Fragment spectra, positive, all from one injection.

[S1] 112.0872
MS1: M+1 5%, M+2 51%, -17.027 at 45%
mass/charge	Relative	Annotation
95.0609	100	C5H7N2+
Assignment: Histamine, NCCc1c[nH]cn1 or a close isomer (C5H9N3, [M+H]+). Likely class: Organonitrogen compounds. tR 6 s. CE 35.
Structure candidates for C5H9N3 [M+H]+, most likely first: Histamine, NCCc1c[nH]cn1: 0.48; other: 0.52

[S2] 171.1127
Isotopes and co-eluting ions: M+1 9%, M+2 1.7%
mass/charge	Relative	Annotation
72.0451	19	C3H6NO+
83.0863	5	C6H11+
89.0715	31	C3H9N2O+
125.1076	100	C7H13N2+
126.0916	5	C7H12NO+
143.1179	8	C7H15N2O+
171.1129	86	precursor
Assignment: Composition C8H15N2O2+; not identified further. tR 26 s. CE 35.

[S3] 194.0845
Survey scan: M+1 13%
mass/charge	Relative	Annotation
72.0816	100	C4H10N+
72.0851	14
81.9283	14
110.1427	18
123.0117	49	C3H7O3S+
125.1177	17
135.0446	39
148.1119	26
149.0609	19
176.1084	27
194.0845	97	precursor
Assignment: Composition C7H16NO3S+; not identified further. This ion alone may not settle the call. tR 22 s. CE 35.

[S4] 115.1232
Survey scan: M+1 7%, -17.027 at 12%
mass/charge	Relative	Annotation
55.0552	8	C4H7+
72.0815	100	C4H10N+
74.0973	6	C4H12N+
98.0973	7	C6H12N+
115.1237	7	precursor
Assignment: C6H15N2+; most likely C6H14N2 as [M+H]+. No structure assigned. tR 15 s. CE 35.

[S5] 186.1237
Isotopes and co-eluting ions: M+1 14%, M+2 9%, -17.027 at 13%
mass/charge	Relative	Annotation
81.0706	1	C6H9+
98.0965	1	C6H12N+
140.1182	5	C7H14N3+
151.1530	1
169.0993	1	C8H13N2O2+
186.1240	100	precursor
Assignment: Tentative composition C8H16N3O2+. tR 5 s. CE 35.

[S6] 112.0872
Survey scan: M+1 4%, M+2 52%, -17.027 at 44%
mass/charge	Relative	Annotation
95.0609	100	C5H7N2+
Assignment: Histamine, NCCc1c[nH]cn1 or a close isomer (C5H9N3, [M+H]+). Likely class: Organonitrogen compounds. tR 29 s. CE 35.
Structure candidates for C5H9N3 [M+H]+, most likely first: Histamine, NCCc1c[nH]cn1: 0.48; other: 0.52

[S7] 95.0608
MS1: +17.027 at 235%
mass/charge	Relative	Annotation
54.0347	5	C3H4N+
68.0502	19	C4H6N+
80.0404	3
95.0609	100	precursor
Assignment: C5H7N2+; most likely C5H6N2 as [M+H]+. No structure assigned. tR 12 s. CE 35.
Structure candidates for C5H6N2 [M+H]+, most likely first: 2-methylpyrazine, Cc1cnccn1: 0.16; other: 0.84

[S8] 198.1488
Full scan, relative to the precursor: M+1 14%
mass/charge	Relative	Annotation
57.9008	5
98.0973	10	C6H12N+
100.0762	8	C5H10NO+
101.0608	15	C5H9O2+
121.1019	18	C9H13+
122.0971	20	C8H12N+
123.0807	100	C8H11O+
141.0916	10	C8H13O2+
155.1290	5
180.1395	7	C11H18NO+
181.1233	16	C11H17O2+
198.1491	39	precursor
Assignment: Composition C11H20NO2+; not identified further. tR 31 s. CE 35.

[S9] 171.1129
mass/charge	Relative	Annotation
72.0451	19	C3H6NO+
83.0864	6	C6H11+
89.0716	31	C3H9N2O+
125.1076	100	C7H13N2+
126.0915	5	C7H12NO+
143.1182	7	C7H15N2O+
171.1129	93	precursor
Assignment: Composition C8H15N2O2+; not identified further. tR 3 s. CE 35.

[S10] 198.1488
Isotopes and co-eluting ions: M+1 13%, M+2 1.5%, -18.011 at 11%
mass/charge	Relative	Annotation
98.0969	8	C6H12N+
99.0810	4	C6H11O+
100.0765	12	C5H10NO+
101.0601	17	C5H9O2+
121.1021	12	C9H13+
122.0968	17	C8H12N+
123.0808	100	C8H11O+
141.0918	10	C8H13O2+
180.1385	4	C11H18NO+
181.1235	10	C11H17O2+
198.1492	27	precursor
Assignment: Composition C11H20NO2+; not identified further. tR 8 s. CE 35.

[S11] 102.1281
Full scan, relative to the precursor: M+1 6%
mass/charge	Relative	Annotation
53.0029	2
58.0658	2	C3H8N+
60.0815	35	C3H10N+
74.0606	1
74.0970	5	C4H12N+
102.1281	100	precursor
Assignment: Composition C6H16N+; not identified further. Likely class: Organonitrogen compounds. tR 24 s. CE 35.

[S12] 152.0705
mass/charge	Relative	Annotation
64.9808	5
73.0653	5
88.9902	4
102.0346	5	C7H4N+
110.0605	9	C6H8NO+
124.0763	14	C7H10NO+
134.0967	12
152.0708	100	precursor
Assignment: Composition C8H10NO2+; not identified further. tR 36 s. CE 35.
Structure candidates for C8H9NO2 [M+H]+, most likely first: Acetaminophen, CC(=O)Nc1ccc(O)cc1: 0.12; other: 0.88

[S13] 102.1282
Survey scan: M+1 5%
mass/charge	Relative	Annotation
53.0030	2
58.0659	2	C3H8N+
60.0816	34	C3H10N+
74.0970	5	C4H12N+
102.1282	100	precursor
Assignment: Composition C6H16N+; not identified further. Likely class: Organonitrogen compounds. tR 1 s. CE 35.

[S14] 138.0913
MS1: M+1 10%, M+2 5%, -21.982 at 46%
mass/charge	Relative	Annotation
50.9431	1
56.9724	1
110.0718	2
120.0811	3	C8H10N+
121.0893	6
138.0915	100	precursor
Assignment: Composition C8H12NO+; not identified further. tR 55 s. CE 35.
Structure candidates for C8H12NO [M]+, most likely first: 1-hydroxy-3,4,5-trimethylpyridin-1-ium, Cc1c[n+](O)cc(C)c1C: 0.13; 1-hydroxy-2,3,6-trimethylpyridin-1-ium, Cc1ccc(C)[n+](O)c1C: 0.08; 1-hydroxy-2,4,6-trimethylpyridin-1-ium, Cc1cc(C)[n+](O)c(C)c1: 0.05; 1-hydroxy-2,4,5-trimethylpyridin-1-ium, Cc1cc(C)[n+](O)cc1C: 0.04; 1-hydroxy-2,3,4-trimethylpyridin-1-ium, Cc1cc[n+](O)c(C)c1C: 0.04; other: 0.66

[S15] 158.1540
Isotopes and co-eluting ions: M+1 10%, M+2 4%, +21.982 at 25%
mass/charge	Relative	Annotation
58.0660	14	C3H8N+
65.0180	7
72.0815	13	C4H10N+
85.0654	9	C5H9O+
95.0861	19	C7H11+
102.0922	14	C5H12NO+
123.1172	7	C9H15+
158.1541	100	precursor
Assignment: Composition C9H20NO+; not identified further. tR 39 s. CE 35.

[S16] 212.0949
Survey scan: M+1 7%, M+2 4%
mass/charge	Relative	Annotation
72.0815	6	C4H10N+
90.0919	14	C4H12NO+
123.0113	9	C3H7O3S+
168.0691	4	C5H14NO3S+
212.0952	100	precursor
Assignment: Composition C7H18NO4S+; not identified further. Likely class: Organic sulfonic acids and derivatives. tR 43 s. CE 35.
Structure candidates for C7H17NO4S [M+H]+, most likely first: C[N+](C)(CCO)CCCS(=O)(=O)[O-]: 0.30; other: 0.70

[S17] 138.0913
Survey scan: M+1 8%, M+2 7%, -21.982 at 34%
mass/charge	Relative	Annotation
73.0480	1
91.1292	2
110.0610	1	C6H8NO+
110.0719	1
120.0812	2	C8H10N+
121.0889	5
138.0915	100	precursor
Assignment: Composition C8H12NO+; not identified further. tR 33 s. CE 35.
Structure candidates for C8H12NO [M]+, most likely first: 2-ethyl-1-hydroxy-5-methylpyridin-1-ium, CCc1ccc(C)c[n+]1O: 0.10; CCc1ccc(C)[n+](O)c1 (in silico): 0.07; 1-hydroxy-2,3,6-trimethylpyridin-1-ium, Cc1ccc(C)[n+](O)c1C: 0.03; other: 0.80

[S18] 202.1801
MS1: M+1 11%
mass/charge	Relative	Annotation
55.9815	5
62.0610	12	C2H8NO+
102.0919	71	C5H12NO+
195.8974	7
202.1805	100	precursor
Assignment: Composition C11H24NO2+; not identified further. tR 40 s. CE 35.
Structure candidates for C11H23NO2 [M+H]+, most likely first: 4-Hydroxy-1-(2-hydroxyethyl)-2,2,6,6-tetramethylpiperidine, CC1(C)CC(O)CC(C)(C)N1CCO: 0.13; other: 0.87

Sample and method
Organism or sample type: Mus musculus
Acquired on: Thermo Q Exactive Orbitrap
Sample: treatment: IL-2 and IL-15 stimulation; material: primary NK cells from spleen
Project: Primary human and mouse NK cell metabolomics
